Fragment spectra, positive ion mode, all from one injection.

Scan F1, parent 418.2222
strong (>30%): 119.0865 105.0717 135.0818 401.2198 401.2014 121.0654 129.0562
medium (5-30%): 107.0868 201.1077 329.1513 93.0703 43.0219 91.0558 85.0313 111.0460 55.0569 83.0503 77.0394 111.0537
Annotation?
Composition C23H32NO6+; not identified further. (p = 0.99). Retention 344 s.
Peak formulas, by exact mass: 77.0394 C6H5+; 83.0503 C5H7O+; 91.0558 C7H7+; 93.0703 C7H9+; 107.0868 C8H11+; 119.0865 C9H11+; 121.0654 C8H9O+; 129.0562 C6H9O3+; 135.0818 C9H11O+; 329.1513 C23H21O2+ (H11NO4 lost)

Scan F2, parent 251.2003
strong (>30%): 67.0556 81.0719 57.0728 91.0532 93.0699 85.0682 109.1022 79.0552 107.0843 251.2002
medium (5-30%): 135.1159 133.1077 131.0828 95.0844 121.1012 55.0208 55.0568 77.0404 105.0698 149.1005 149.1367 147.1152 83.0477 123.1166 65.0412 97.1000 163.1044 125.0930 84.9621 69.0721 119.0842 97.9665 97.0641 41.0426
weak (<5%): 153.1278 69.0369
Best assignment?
Composition C16H27O2+; not identified further. (p = 1.00). Retention 313 s.
Peak formulas, by exact mass: 67.0556 C5H7+ (C11H20O2 lost); 79.0552 C6H7+ (C10H20O2 lost); 83.0477 C5H7O+ (C11H20O lost); 91.0532 C7H7+ (C9H20O2 lost); 93.0699 C7H9+ (C9H18O2 lost); 95.0844 C7H11+ (C9H16O2 lost); 97.0641 C6H9O+ (C10H18O lost); 97.1000 C7H13+ (C9H14O2 lost); 105.0698 C8H9+ (C8H18O2 lost); 107.0843 C8H11+ (C8H16O2 lost); 109.1022 C8H13+ (C8H14O2 lost); 119.0842 C9H11+ (C7H16O2 lost); 121.1012 C9H13+ (C7H14O2 lost); 123.1166 C9H15+ (C7H12O2 lost); 135.1159 C10H15+ (C6H12O2 lost); 153.1278 C10H17O+ (C6H10O lost); 251.2002 C16H27O2+ precursor

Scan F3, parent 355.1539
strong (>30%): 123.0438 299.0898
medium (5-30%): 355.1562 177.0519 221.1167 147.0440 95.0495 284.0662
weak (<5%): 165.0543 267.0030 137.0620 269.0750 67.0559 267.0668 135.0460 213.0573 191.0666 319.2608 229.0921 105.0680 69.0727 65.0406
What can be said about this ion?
Ion C21H23O5+, likely [M+H]+ of C21H22O5; structure open. (p = 0.90). Retention 345 s.
Peak formulas, by exact mass: 95.0495 C6H7O+; 123.0438 C7H7O2+; 147.0440 C9H7O2+; 165.0543 C9H9O3+ (C12H14O2 lost); 221.1167 C13H17O3+ (C8H6O2 lost); 299.0898 C17H15O5+ (C4H8 lost); 355.1562 C21H23O5+ precursor
Candidates for C21H22O5 [M+H]+, with the chance of each: Dehydroglyasperin C, COc1c2c(cc(O)c1CC=C(C)C)OCC(c1ccc(O)cc1O)=C2 0.09; Edudiol, COc1c(CC=C(C)C)c(O)cc2c1C1Oc3cc(O)ccc3C1CO2 0.08; COc1c2c(cc3c1C1Oc4cc(O)ccc4C1CO3)OC(C)(C)CC2 (in silico) 0.04; other 0.79

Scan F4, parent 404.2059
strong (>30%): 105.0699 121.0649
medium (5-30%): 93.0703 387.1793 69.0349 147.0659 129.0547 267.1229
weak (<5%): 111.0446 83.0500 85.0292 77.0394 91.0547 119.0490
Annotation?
Composition C22H30NO6+; not identified further. (p = 1.00). Retention 325 s.
Peak formulas, by exact mass: 69.0349 C4H5O+; 93.0703 C7H9+; 105.0699 C8H9+; 111.0446 C6H7O2+; 121.0649 C8H9O+; 129.0547 C6H9O3+; 147.0659 C6H11O4+; 267.1229 C14H19O5+ (C8H11NO lost); 387.1793 C22H27O6+ (NH3 lost)

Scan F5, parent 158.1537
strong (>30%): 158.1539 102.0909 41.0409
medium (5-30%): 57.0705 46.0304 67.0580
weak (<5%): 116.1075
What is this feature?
Ion C9H20NO+, likely [M+H]+ of C9H19NO; structure open. Class: Carboxylic acids and derivatives. (p = 0.98). Retention 313 s.
Peak formulas, by exact mass: 57.0705 C4H9+ (C5H11NO lost); 102.0909 C5H12NO+ (C4H8 lost); 158.1539 C9H20NO+ precursor

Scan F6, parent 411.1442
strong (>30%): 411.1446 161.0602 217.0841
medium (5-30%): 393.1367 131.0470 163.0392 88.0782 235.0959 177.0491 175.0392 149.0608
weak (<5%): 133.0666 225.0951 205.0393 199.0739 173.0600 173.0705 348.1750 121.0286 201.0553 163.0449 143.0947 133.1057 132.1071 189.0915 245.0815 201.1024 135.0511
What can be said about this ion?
Composition C23H23O7+; not identified further. (p = 0.91). Retention 352 s.
Peak formulas, by exact mass: 121.0286 C7H5O2+; 149.0608 C9H9O2+; 161.0602 C10H9O2+; 163.0392 C9H7O3+; 173.0600 C11H9O2+; 175.0392 C10H7O3+; 199.0739 C13H11O2+; 201.0553 C12H9O3+; 217.0841 C13H13O3+ (C10H10O4 lost); 235.0959 C13H15O4+ (C10H8O3 lost); 393.1367 C23H21O6+ (H2O lost); 411.1446 C23H23O7+ precursor
Candidates for C23H22O7 [M+H]+, with the chance of each: COC(=O)C(C(=O)C=Cc1ccc(O)c(C)c1)C(=O)C=Cc1ccc(O)c(CO)c1 0.10; COc1ccc(C=CC(=O)OCC(=O)COC(=O)C=Cc2ccc(OC)cc2)cc1 0.09; COc1cccc(C=CC(=O)OCC(=O)COC(=O)C=Cc2cccc(OC)c2)c1 0.03; other 0.78

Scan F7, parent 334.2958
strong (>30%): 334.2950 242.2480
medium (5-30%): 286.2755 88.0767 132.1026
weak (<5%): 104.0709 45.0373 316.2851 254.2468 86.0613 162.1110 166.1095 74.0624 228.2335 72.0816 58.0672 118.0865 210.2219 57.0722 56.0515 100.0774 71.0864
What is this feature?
Ion C18H40NO4+, likely [M+H]+ of C18H39NO4; structure open. Class: Organonitrogen compounds. (p = 0.93). Retention 352 s.
Peak formulas, by exact mass: 86.0613 C4H8NO+; 88.0767 C4H10NO+; 104.0709 C4H10NO2+; 132.1026 C6H14NO2+; 242.2480 C15H32NO+ (C3H8O3 lost); 254.2468 C16H32NO+ (C2H8O3 lost); 286.2755 C17H36NO2+ (CH4O2 lost); 316.2851 C18H38NO3+ (H2O lost); 334.2950 C18H40NO4+ precursor
Candidates for C18H39NO4 [M+H]+, with the chance of each: CCCCCCCCCCCC[N+]([O-])(CCO)CCOCCO (in silico) 0.12; 3-[2,3-dihydroxypropyl(dodecyl)amino]propane-1,2-diol, CCCCCCCCCCCCN(CC(O)CO)CC(O)CO 0.11; other 0.77

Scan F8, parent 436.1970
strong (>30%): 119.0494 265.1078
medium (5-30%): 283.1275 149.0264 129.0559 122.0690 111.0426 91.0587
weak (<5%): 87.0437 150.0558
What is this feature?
Ion C22H30NO8+, likely [M+NH4]+ of C22H26O8; structure open. Class: Benzene and substituted derivatives. (p = 0.94). Retention 292 s.
Peak formulas, by exact mass: 87.0437 C4H7O2+; 111.0426 C6H7O2+; 119.0494 C8H7O+; 129.0559 C6H9O3+; 150.0558 C8H8NO2+; 265.1078 C14H17O5+ (C8H13NO3 lost)

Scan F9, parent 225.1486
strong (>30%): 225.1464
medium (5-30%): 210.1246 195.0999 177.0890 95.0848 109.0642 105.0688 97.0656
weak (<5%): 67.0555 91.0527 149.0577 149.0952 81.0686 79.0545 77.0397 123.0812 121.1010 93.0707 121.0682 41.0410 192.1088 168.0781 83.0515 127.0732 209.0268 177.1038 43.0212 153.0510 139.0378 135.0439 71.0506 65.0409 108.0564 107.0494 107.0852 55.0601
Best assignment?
Ion C13H21O3+, likely [M+H]+ of C13H20O3; structure open. (p = 0.99). Retention 314 s.
Peak formulas, by exact mass: 67.0555 C5H7+ (C8H14O3 lost); 71.0506 C4H7O+ (C9H14O2 lost); 77.0397 C6H5+ (C7H16O3 lost); 79.0545 C6H7+ (C7H14O3 lost); 81.0686 C6H9+ (C7H12O3 lost); 93.0707 C7H9+ (C6H12O3 lost); 95.0848 C7H11+ (C6H10O3 lost); 97.0656 C6H9O+ (C7H12O2 lost); 105.0688 C8H9+ (C5H12O3 lost); 107.0494 C7H7O+ (C6H14O2 lost); 107.0852 C8H11+ (C5H10O3 lost); 109.0642 C7H9O+ (C6H12O2 lost); 121.1010 C9H13+ (C4H8O3 lost); 123.0812 C8H11O+ (C5H10O2 lost); 139.0378 C7H7O3+ (C6H14 lost); 149.0952 C10H13O+ (C3H8O2 lost); 195.0999 C11H15O3+ (C2H6 lost); 225.1464 C13H21O3+ precursor

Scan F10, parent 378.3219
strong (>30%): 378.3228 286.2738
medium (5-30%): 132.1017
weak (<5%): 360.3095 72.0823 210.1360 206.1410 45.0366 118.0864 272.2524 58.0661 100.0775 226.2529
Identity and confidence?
Composition C20H44NO5+; not identified further. (p = 0.97). Retention 349 s.
Peak formulas, by exact mass: 72.0823 C4H10N+; 132.1017 C6H14NO2+; 286.2738 C17H36NO2+ (C3H8O3 lost); 360.3095 C20H42NO4+ (H2O lost); 378.3228 C20H44NO5+ precursor
Candidates for C20H44NO5 [M]+, with the chance of each: CCCCCCCCCCCC[N+](CCO)(CC(O)CO)CC(O)CO (in silico) 0.20; other 0.80

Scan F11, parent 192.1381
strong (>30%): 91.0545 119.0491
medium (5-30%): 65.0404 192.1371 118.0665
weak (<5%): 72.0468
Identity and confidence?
Composition C12H18NO+; not identified further. Class: Benzene and substituted derivatives. (p = 1.00). Retention 293 s.
Peak formulas, by exact mass: 91.0545 C7H7+ (C5H11NO lost); 118.0665 C8H8N+ (C4H10O lost); 119.0491 C8H7O+ (C4H11N lost); 192.1371 C12H18NO+ precursor

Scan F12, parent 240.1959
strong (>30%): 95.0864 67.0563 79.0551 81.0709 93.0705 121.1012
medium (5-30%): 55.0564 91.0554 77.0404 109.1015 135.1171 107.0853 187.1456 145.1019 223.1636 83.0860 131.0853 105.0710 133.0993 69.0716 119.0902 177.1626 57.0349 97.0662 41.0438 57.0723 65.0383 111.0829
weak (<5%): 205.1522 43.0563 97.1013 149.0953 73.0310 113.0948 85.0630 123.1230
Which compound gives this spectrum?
Composition C14H26NO2+; not identified further. (p = 0.99). Retention 316 s.
Peak formulas, by exact mass: 57.0349 C3H5O+ (C11H21NO lost); 65.0383 C5H5+ (C9H21NO2 lost); 79.0551 C6H7+ (C8H19NO2 lost); 81.0709 C6H9+ (C8H17NO2 lost); 83.0860 C6H11+ (C8H15NO2 lost); 91.0554 C7H7+ (C7H19NO2 lost); 93.0705 C7H9+ (C7H17NO2 lost); 95.0864 C7H11+ (C7H15NO2 lost); 97.0662 C6H9O+ (C8H17NO lost); 97.1013 C7H13+ (C7H13NO2 lost); 105.0710 C8H9+ (C6H17NO2 lost); 107.0853 C8H11+ (C6H15NO2 lost); 109.1015 C8H13+ (C6H13NO2 lost); 121.1012 C9H13+ (C5H13NO2 lost); 131.0853 C10H11+ (C4H15NO2 lost); 135.1171 C10H15+ (C4H11NO2 lost); 145.1019 C11H13+ (C3H13NO2 lost); 177.1626 C13H21+ (CH5NO2 lost)

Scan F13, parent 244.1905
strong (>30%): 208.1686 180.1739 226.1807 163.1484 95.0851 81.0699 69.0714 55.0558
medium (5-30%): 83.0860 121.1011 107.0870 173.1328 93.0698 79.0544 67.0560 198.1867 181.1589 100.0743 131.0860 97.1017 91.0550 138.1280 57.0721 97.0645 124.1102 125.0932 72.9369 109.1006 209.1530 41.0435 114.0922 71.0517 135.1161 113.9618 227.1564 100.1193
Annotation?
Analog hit: Brassylic acid | O=C(O)CCCCCCCCCCCC(=O)O | [M+H]+ | delta -0.9840 | +HN -O. Ion C13H26NO3+, neutral C13H25NO3. Most simply O replaced by NH (such as acid to amide), position undetermined. The scaffold is a hypothesis. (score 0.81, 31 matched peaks). Retention 292 s.
Peak formulas, by exact mass: 69.0714 C5H9+ (C8H17NO3 lost); 79.0544 C6H7+ (C7H19NO3 lost); 81.0699 C6H9+ (C7H17NO3 lost); 83.0860 C6H11+ (C7H15NO3 lost); 91.0550 C7H7+ (C6H19NO3 lost); 93.0698 C7H9+ (C6H17NO3 lost); 95.0851 C7H11+ (C6H15NO3 lost); 97.0645 C6H9O+ (C7H17NO2 lost); 97.1017 C7H13+ (C6H13NO3 lost); 100.0743 C5H10NO+ (C8H16O2 lost); 107.0870 C8H11+ (C5H15NO3 lost); 109.1006 C8H13+ (C5H13NO3 lost); 114.0922 C6H12NO+ (C7H14O2 lost); 121.1011 C9H13+ (C4H13NO3 lost); 131.0860 C10H11+ (C3H15NO3 lost); 135.1161 C10H15+ (C3H11NO3 lost); 138.1280 C9H16N+ (C4H10O3 lost); 163.1484 C12H19+ (CH7NO3 lost); 173.1328 C13H17+ (H9NO3 lost); 180.1739 C12H22N+ (CH2O2 + H2O lost); 181.1589 C12H21O+ (CH5NO2 lost); 198.1867 C12H24NO+ (CH2O2 lost); 208.1686 C13H22NO+ (2 H2O lost); 209.1530 C13H21O2+ (H2O + NH3 lost); 226.1807 C13H24NO2+ (H2O lost)

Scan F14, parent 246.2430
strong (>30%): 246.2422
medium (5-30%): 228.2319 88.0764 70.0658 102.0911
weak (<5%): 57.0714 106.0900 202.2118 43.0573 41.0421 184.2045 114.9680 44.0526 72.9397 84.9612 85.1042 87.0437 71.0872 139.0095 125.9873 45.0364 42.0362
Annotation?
Composition C14H32NO2+; not identified further. (p = 1.00). Retention 290 s.
Peak formulas, by exact mass: 57.0714 C4H9+ (C10H23NO2 lost); 87.0437 C4H7O2+ (C10H25N lost); 184.2045 C12H26N+ (C2H6O2 lost); 228.2319 C14H30NO+ (H2O lost); 246.2422 C14H32NO2+ precursor

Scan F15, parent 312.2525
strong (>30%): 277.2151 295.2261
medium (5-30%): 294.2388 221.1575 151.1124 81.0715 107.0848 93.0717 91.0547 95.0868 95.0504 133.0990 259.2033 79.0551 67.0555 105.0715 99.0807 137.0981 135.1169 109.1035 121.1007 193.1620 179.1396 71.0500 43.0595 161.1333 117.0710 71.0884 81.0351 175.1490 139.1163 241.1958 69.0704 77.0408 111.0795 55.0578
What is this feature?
Ion C18H34NO3+, likely [M+NH4]+ of C18H30O3; structure open. (p = 0.93). Retention 333 s.
Peak formulas, by exact mass: 67.0555 C5H7+; 69.0704 C5H9+; 71.0500 C4H7O+; 79.0551 C6H7+; 81.0351 C5H5O+; 91.0547 C7H7+; 95.0504 C6H7O+; 95.0868 C7H11+; 99.0807 C6H11O+; 107.0848 C8H11+; 111.0795 C7H11O+; 117.0710 C9H9+ (C9H25NO3 lost); 121.1007 C9H13+ (C9H21NO3 lost); 135.1169 C10H15+ (C8H19NO3 lost); 151.1124 C10H15O+ (C8H19NO2 lost); 161.1333 C12H17+ (C6H17NO3 lost); 241.1958 C18H25+ (H9NO3 lost); 277.2151 C18H29O2+ (H2O + NH3 lost); 295.2261 C18H31O3+ (NH3 lost)

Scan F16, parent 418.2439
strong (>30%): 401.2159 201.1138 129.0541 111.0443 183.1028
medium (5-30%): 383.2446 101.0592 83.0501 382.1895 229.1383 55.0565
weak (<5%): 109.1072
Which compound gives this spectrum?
Composition C20H36NO8+; not identified further. (p = 1.00). Retention 316 s.
Peak formulas, by exact mass: 83.0501 C5H7O+; 101.0592 C5H9O2+; 111.0443 C6H7O2+; 129.0541 C6H9O3+; 183.1028 C10H15O3+; 201.1138 C10H17O4+; 401.2159 C20H33O8+ (NH3 lost)

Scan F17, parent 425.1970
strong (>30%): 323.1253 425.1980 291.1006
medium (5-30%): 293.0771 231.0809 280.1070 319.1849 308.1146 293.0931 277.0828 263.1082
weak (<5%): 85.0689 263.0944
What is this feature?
Composition C25H29O6+; not identified further. (p = 0.97). Retention 341 s.
Peak formulas, by exact mass: 231.0809 C17H11O+ (C8H18O5 lost); 263.1082 C18H15O2+ (C7H14O4 lost); 291.1006 C19H15O3+ (C6H14O3 lost); 323.1253 C20H19O4+ (C5H10O2 lost); 425.1980 C25H29O6+ precursor

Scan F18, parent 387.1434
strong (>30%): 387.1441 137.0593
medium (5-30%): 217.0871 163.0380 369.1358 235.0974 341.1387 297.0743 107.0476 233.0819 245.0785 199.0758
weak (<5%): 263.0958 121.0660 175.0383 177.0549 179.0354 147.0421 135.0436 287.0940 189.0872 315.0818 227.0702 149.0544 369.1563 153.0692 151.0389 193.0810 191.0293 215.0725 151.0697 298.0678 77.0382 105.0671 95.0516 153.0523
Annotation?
Ion C21H23O7+, likely [M+H]+ of C21H22O7; structure open. Class: Isoflavonoids. (p = 0.95). Retention 292 s.
Peak formulas, by exact mass: 77.0382 C6H5+; 121.0660 C8H9O+; 135.0436 C8H7O2+; 137.0593 C8H9O2+; 151.0389 C8H7O3+; 153.0692 C12H9+; 163.0380 C9H7O3+; 175.0383 C10H7O3+; 177.0549 C10H9O3+; 179.0354 C9H7O4+; 199.0758 C13H11O2+ (C8H12O5 lost); 217.0871 C13H13O3+ (C8H10O4 lost); 227.0702 C14H11O3+ (C7H12O4 lost); 233.0819 C13H13O4+ (C8H10O3 lost); 235.0974 C13H15O4+ (C8H8O3 lost); 287.0940 C16H15O5+ (C5H8O2 lost); 297.0743 C17H13O5+ (C4H10O2 lost); 341.1387 C20H21O5+ (CH2O2 lost); 369.1358 C21H21O6+ (H2O lost); 387.1441 C21H23O7+ precursor

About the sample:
Source given for the study: unidentified soil organisms
Mass spectrometer: TripleTOF 5600
Study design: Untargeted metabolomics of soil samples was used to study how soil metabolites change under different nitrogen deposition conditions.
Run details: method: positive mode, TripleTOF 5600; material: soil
Study: Nitrogen deposition soil samples
